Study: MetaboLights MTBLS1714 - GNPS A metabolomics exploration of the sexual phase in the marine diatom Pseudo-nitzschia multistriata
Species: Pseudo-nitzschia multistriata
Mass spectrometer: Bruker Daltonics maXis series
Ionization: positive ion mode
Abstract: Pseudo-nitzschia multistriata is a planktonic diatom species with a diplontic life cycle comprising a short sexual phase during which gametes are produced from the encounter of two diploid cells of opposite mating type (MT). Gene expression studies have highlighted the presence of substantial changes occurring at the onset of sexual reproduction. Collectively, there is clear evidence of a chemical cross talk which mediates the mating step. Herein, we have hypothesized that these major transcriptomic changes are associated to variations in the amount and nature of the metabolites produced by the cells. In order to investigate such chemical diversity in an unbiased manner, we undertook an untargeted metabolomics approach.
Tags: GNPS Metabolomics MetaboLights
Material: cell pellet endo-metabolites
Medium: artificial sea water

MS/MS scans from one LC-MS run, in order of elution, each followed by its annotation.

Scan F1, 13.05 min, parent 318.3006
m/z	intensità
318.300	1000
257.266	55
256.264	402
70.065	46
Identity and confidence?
The ion is C18H40NO3+.
Ranked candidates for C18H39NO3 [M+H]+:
- 0.21 N,N-bis(3-hydroxypropyl)dodecan-1-amine oxide, CCCCCCCCCCCC[N+]([O-])(CCCO)CCCO
- 0.03 1-[1-[dodecyl(2-hydroxyethyl)amino]ethoxy]ethanol, CCCCCCCCCCCCN(CCO)C(C)OC(C)O
- 0.76 not listed

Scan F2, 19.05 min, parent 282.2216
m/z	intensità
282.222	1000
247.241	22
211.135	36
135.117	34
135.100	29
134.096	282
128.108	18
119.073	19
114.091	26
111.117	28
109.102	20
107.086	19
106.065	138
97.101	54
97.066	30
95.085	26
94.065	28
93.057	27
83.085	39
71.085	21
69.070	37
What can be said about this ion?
Likely formula C20H27N ([M+H]+, ion C20H28N+).

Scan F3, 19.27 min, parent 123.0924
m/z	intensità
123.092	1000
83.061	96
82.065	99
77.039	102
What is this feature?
The ion is C7H11N2+.

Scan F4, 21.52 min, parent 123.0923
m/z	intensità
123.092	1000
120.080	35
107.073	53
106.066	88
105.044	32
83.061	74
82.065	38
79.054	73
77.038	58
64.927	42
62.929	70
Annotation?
The ion is C7H11N2+.

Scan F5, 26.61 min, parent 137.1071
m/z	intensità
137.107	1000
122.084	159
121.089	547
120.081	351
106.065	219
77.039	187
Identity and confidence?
Likely formula C8H12N2 ([M+H]+, ion C8H13N2+). Class: Benzene and substituted derivatives.
